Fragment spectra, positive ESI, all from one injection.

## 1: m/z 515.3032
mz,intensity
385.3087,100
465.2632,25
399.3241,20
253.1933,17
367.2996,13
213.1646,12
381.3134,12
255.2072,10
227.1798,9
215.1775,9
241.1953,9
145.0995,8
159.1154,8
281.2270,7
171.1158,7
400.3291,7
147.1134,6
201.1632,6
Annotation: Level 3: related to the [M+H-H2O]+ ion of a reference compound, CC(CCC(CCO)OS(=O)(=O)O)C1CCC2C3C(O)CC4CC(O)CCC4(C)C3CC(O)C12C, with +CH2 (+14.0157 Da). (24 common, 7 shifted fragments) Ion formula C27H47O7S+. Treat the relationship as a lead only. Elutes at 4.7 min.
Annotated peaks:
385.3087 C26H41O2+
253.1933 C19H25+
241.1953 C18H25+
227.1798 C17H23+
215.1775 C16H23+
213.1646 C16H21+
201.1632 C15H21+
171.1158 C13H15+
159.1154 C12H15+
145.0995 C11H13+

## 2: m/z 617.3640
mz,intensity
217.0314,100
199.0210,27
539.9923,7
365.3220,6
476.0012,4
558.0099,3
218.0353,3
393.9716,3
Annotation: Ion C33H54NaO9+, likely [M+Na]+ of C33H54O9; structure open. Likely class: Steroids and steroid derivatives. Elutes at 5.3 min.
Annotated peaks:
365.3220 C27H41+
217.0314 C6H10NaO7+
199.0210 C6H8NaO6+

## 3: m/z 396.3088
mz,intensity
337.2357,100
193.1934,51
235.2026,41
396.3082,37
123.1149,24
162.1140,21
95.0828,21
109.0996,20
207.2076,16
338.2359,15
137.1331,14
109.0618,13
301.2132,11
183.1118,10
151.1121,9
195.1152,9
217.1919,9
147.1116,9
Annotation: Ion formula C23H42NO4+; adduct and structure open. Likely class: Fatty Acyls. Elutes at 5.5 min.
Annotated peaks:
396.3082 C23H42NO4+ (precursor)
337.2357 C20H33O4+ (loss of C3H9N)
301.2132 C20H29O2+ (loss of C3H13NO2)
195.1152 C15H15+
193.1934 C14H25+
151.1121 C10H15O+
137.1331 C10H17+
109.0996 C8H13+

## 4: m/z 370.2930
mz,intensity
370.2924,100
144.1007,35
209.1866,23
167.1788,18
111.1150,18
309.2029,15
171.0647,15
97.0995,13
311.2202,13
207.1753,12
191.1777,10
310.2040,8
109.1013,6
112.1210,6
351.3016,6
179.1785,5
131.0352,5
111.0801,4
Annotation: Ion formula C21H40NO4+; adduct and structure open. Likely class: Fatty Acyls. Elutes at 5.1 min.
Annotated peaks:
370.2924 C21H40NO4+ (precursor)
311.2202 C18H31O4+ (loss of C3H9N)
207.1753 C14H23O+
191.1777 C14H23+
179.1785 C13H23+
171.0647 C8H11O4+
167.1788 C12H23+
144.1007 C7H14NO2+
131.0352 C5H7O4+
111.0801 C7H11O+
109.1013 C8H13+
97.0995 C7H13+

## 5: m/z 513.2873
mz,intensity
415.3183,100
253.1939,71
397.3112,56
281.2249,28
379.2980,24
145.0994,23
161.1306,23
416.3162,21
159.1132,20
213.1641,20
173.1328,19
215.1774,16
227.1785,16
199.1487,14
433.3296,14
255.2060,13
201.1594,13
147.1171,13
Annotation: Ion formula C27H45O7S+; adduct and structure open. Likely class: Steroids and steroid derivatives. Elutes at 4.4 min.
Annotated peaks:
433.3296 C27H45O4+ (loss of SO3)
415.3183 C27H43O3+ (loss of H2O4S)
397.3112 C24H45O2S+
281.2249 C21H29+
253.1939 C19H25+
227.1785 C17H23+
215.1774 C16H23+
213.1641 C16H21+
199.1487 C15H19+
173.1328 C13H17+
161.1306 C12H17+
147.1171 C11H15+
145.0994 C11H13+

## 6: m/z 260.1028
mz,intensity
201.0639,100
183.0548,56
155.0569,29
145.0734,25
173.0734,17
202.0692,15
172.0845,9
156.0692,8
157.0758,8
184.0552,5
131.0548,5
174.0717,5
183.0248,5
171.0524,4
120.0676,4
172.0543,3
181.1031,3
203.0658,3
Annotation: Ion C13H14N3O3+, likely [M+H]+ of C13H13N3O3; structure open. Likely class: Carboxylic acids and derivatives. Elutes at 2.5 min.
Annotated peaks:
201.0639 C11H9N2O2+ (loss of C2H5NO)
183.0548 C11H7N2O+ (loss of C2H7NO2)
157.0758 C10H9N2+
Candidates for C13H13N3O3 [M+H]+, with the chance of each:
0.09 2-acetamido-3-quinoxalin-2-ylpropanoic acid, CC(=O)NC(Cc1cnc2ccccc2n1)C(=O)O
0.04 CC(=O)NC(Cc1ncnc2ccccc12)C(=O)O (in silico)
0.87 not listed

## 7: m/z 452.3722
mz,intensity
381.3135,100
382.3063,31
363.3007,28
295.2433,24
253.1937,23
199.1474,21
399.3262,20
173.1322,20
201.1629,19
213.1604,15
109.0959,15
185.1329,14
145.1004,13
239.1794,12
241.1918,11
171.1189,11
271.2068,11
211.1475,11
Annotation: Ion formula C27H50NO4+; adduct and structure open. Likely class: Steroids and steroid derivatives. Elutes at 6.1 min.
Annotated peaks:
399.3262 C27H43O2+ (loss of 2 H2O + NH3)
381.3135 C27H41O+ (loss of H9NO3)
363.3007 C27H39+ (loss of H11NO4)
239.1794 C18H23+
211.1475 C16H19+
201.1629 C15H21+
199.1474 C15H19+
185.1329 C14H17+
173.1322 C13H17+
145.1004 C11H13+

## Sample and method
Source given for the study: animalia
MS platform: maXis
Preparation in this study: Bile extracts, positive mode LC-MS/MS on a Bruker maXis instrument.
Material: bile
Method: positive mode LC-MS/MS, maXis
Data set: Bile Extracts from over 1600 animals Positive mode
Tags: Bile Acids, Animals, Bile Salts
MassIVE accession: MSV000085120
